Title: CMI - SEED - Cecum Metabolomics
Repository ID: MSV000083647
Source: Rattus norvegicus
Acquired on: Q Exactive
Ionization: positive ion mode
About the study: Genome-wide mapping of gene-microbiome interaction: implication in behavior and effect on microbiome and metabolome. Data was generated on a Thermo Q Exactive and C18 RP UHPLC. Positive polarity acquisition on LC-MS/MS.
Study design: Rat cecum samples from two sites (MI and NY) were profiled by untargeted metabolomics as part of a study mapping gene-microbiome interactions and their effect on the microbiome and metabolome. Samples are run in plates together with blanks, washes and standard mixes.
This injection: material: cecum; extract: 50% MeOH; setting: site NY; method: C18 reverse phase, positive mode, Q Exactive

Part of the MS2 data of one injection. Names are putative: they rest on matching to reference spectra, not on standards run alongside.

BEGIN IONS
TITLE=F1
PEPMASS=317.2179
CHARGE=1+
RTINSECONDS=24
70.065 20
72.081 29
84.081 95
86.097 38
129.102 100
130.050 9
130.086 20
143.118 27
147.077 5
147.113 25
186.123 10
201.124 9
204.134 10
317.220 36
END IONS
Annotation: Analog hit: isoleucylisoleucyllysine | CCC(C)C(N)C(=O)NC(C(=O)NC(CCCCN)C(=O)O)C(C)CC | [M+H]+ | delta -56.0626 | -C4H8. So [M+H]+ of C14H28N4O4. The formula is firmer than the structure.
Annotated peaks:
  70.065 C4H8N+
  72.081 C4H10N+
  84.081 C5H10N+
  86.097 C5H12N+
  129.102 C6H13N2O+
  130.050 C5H8NO3+
  130.086 C6H12NO2+
  143.118 C7H15N2O+
  147.113 C6H15N2O2+
  186.123 C8H16N3O2+
  204.134 C8H18N3O3+
  317.220 C14H29N4O4+ precursor

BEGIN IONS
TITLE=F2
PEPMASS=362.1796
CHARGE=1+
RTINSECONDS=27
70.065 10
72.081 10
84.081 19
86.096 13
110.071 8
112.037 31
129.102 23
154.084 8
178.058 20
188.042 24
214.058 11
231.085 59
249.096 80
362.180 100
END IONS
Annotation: C15H25N5NaO4+; most likely C15H25N5O4 as [M+Na]+. No structure assigned.
Annotated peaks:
  70.065 C4H8N+
  72.081 C4H10N+
  84.081 C5H10N+
  86.096 C5H12N+
  110.071 C5H8N3+
  112.037 C3H7NNaO2+
  129.102 C6H13N2O+
  154.084 C6H13NNaO2+
  178.058 C6H9N3NaO2+
  188.042 C7H7N3NaO2+
  214.058 C9H9N3NaO2+
  231.085 C9H12N4NaO2+
  249.096 C9H14N4NaO3+
  362.180 C15H25N5NaO4+ precursor
Ranked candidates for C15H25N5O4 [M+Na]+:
  CCC(C)C(NC(=O)C(Cc1cnc[nH]1)NC(=O)C(C)N)C(=O)O: 0.06
  CC(C)CC(NC(=O)C(Cc1cnc[nH]1)NC(=O)C(C)N)C(=O)O: 0.04
  other: 0.90

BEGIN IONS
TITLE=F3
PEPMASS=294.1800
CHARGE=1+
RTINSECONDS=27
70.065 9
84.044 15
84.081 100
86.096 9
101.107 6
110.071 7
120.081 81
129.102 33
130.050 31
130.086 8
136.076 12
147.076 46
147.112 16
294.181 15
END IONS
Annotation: Ion formula C15H24N3O3+; adduct and structure open.
Annotated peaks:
  70.065 C4H8N+
  84.044 C4H6NO+
  84.081 C5H10N+
  86.096 C5H12N+
  101.107 C5H13N2+
  110.071 C5H8N3+
  120.081 C8H10N+
  129.102 C6H13N2O+
  130.050 C5H8NO3+
  130.086 C6H12NO2+
  136.076 C8H10NO+
  147.076 C5H11N2O3+
  147.112 C6H15N2O2+
  294.181 C15H24N3O3+ precursor

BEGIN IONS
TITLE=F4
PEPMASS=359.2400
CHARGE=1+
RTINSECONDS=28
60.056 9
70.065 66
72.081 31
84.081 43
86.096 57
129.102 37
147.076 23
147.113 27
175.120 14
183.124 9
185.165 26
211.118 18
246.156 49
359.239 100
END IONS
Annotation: C15H31N6O4+; most likely C15H30N6O4 as [M+H]+. No structure assigned.
Annotated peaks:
  70.065 C4H8N+
  72.081 C4H10N+
  84.081 C5H10N+
  86.096 C5H12N+
  129.102 C6H13N2O+
  147.076 C5H11N2O3+
  147.113 C6H15N2O2+
  175.120 C6H15N4O2+
  183.124 C8H15N4O+
  185.165 C10H21N2O+
  211.118 C9H15N4O2+
  246.156 C9H20N5O3+
  359.239 C15H31N6O4+ precursor

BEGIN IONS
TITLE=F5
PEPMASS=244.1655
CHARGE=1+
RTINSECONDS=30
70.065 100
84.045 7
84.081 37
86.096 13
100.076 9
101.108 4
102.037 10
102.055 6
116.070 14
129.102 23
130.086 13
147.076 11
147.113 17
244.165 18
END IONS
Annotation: C11H22N3O3+; most likely C11H21N3O3 as [M+H]+. No structure assigned.
Annotated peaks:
  70.065 C4H8N+
  84.045 C4H6NO+
  84.081 C5H10N+
  86.096 C5H12N+
  100.076 C5H10NO+
  102.055 C4H8NO2+
  116.070 C5H10NO2+
  129.102 C6H13N2O+
  130.086 C6H12NO2+
  147.076 C5H11N2O3+ (loss of C6H11N)
  147.113 C6H15N2O2+ (loss of C5H7NO)
  244.165 C11H22N3O3+ precursor
Ranked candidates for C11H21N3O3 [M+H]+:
  Lysylproline, NCCCCC(N)C(=O)N1CCCC1C(=O)O: 0.16
  prolyllysine, NCCCCC(NC(=O)C1CCCN1)C(=O)O: 0.14
  other: 0.70

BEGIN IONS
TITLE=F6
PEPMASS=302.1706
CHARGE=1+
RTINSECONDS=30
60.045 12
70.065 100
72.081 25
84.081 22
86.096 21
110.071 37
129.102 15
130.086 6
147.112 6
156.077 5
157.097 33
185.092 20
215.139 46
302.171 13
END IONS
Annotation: C13H24N3O5+; most likely C13H23N3O5 as [M+H]+. No structure assigned.
Annotated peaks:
  60.045 C2H6NO+
  70.065 C4H8N+
  72.081 C4H10N+
  84.081 C5H10N+
  86.096 C5H12N+
  110.071 C5H8N3+
  129.102 C6H13N2O+
  130.086 C6H12NO2+
  147.112 C6H15N2O2+
  156.077 C6H10N3O2+
  157.097 C7H13N2O2+
  185.092 C8H13N2O3+
  215.139 C10H19N2O3+ (loss of C3H5NO2)
  302.171 C13H24N3O5+ precursor

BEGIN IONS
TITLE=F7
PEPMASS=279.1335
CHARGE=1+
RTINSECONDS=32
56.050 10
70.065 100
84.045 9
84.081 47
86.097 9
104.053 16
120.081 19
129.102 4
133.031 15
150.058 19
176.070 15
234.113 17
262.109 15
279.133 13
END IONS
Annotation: C14H19N2O4+; most likely C14H18N2O4 as [M+H]+. No structure assigned.
Annotated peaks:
  56.050 C3H6N+
  70.065 C4H8N+
  84.045 C4H6NO+
  84.081 C5H10N+
  86.097 C5H12N+
  120.081 C8H10N+
  129.102 C6H13N2O+
  176.070 C10H10NO2+
  279.133 C14H19N2O4+ precursor
Ranked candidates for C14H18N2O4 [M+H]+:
  prolyltyrosine, O=C(O)C(Cc1ccc(O)cc1)NC(=O)C1CCCN1: 0.57
  other: 0.43

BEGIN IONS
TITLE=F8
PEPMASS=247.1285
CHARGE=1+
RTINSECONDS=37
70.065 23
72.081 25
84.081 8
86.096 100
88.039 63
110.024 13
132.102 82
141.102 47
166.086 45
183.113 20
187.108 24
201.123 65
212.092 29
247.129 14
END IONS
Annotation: aspartylleucine, C10H18N2O5, [M+H]+, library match (level 2). SMILES CC(C)CC(NC(=O)C(N)CC(=O)O)C(=O)O A positional isomer or stereoisomer could give the same spectrum.
Annotated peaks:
  70.065 C4H8N+
  72.081 C4H10N+
  84.081 C5H10N+
  86.096 C5H12N+
  88.039 C3H6NO2+
  110.024 C5H4NO2+
  132.102 C6H14NO2+
  141.102 C7H13N2O+
  166.086 C9H12NO2+ (loss of CH7NO3)
  183.113 C9H15N2O2+ (loss of CH2O2 + H2O)
  187.108 C8H15N2O3+ (loss of C2H4O2)
  201.123 C9H17N2O3+ (loss of CH2O2)
  212.092 C10H14NO4+ (loss of H2O + NH3)
  247.129 C10H19N2O5+ precursor

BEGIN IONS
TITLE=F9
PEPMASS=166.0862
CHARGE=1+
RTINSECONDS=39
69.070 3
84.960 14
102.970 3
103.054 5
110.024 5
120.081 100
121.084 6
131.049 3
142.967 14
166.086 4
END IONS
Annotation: Ion formula C9H12NO2+; adduct and structure open. Likely class: Carboxylic acids and derivatives.
Annotated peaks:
  103.054 C8H7+ (loss of CH5NO2)
  110.024 C5H4NO2+ (loss of C4H8)
  120.081 C8H10N+ (loss of CH2O2)
  166.086 C9H12NO2+ precursor

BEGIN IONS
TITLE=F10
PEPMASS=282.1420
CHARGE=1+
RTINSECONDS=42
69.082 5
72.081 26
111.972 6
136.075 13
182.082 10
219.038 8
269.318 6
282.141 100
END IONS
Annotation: Ion formula C11H21N3NaO4+; adduct and structure open. Another ion of the same compound would help confirm this.
Annotated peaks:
  72.081 C4H10N+
  136.075 C8H10NO+
  282.141 C11H21N3NaO4+ precursor

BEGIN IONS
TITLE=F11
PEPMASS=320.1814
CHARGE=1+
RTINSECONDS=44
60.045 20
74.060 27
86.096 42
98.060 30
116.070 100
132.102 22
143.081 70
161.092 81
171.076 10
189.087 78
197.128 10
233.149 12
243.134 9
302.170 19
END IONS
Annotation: C13H26N3O6+; most likely C13H25N3O6 as [M+H]+. No structure assigned.
Annotated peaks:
  60.045 C2H6NO+
  74.060 C3H8NO+
  86.096 C5H12N+
  98.060 C5H8NO+
  116.070 C5H10NO2+
  132.102 C6H14NO2+
  143.081 C6H11N2O2+
  161.092 C6H13N2O3+
  171.076 C7H11N2O3+
  189.087 C7H13N2O4+
  197.128 C10H17N2O2+
  233.149 C10H21N2O4+ (loss of C3H5NO2)
  243.134 C11H19N2O4+ (loss of C2H7NO2)
  302.170 C13H24N3O5+ (loss of H2O)
Ranked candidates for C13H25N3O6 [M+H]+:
  Ser-Thr-Ile, CCC(C)C(NC(=O)C(NC(=O)C(N)CO)C(C)O)C(=O)O: 0.11
  Ser-Thr-Leu, CC(C)CC(NC(=O)C(NC(=O)C(N)CO)C(C)O)C(=O)O: 0.10
  other: 0.79

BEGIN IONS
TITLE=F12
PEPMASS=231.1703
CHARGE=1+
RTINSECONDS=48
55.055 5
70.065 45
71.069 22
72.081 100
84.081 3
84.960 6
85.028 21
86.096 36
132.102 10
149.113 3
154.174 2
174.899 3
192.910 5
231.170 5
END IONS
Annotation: C11H23N2O3+; most likely C11H22N2O3 as [M+H]+. No structure assigned.
Annotated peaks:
  55.055 C4H7+
  70.065 C4H8N+
  72.081 C4H10N+
  85.028 C4H5O2+
  86.096 C5H12N+
  132.102 C6H14NO2+ (loss of C5H9NO)
  231.170 C11H23N2O3+ precursor
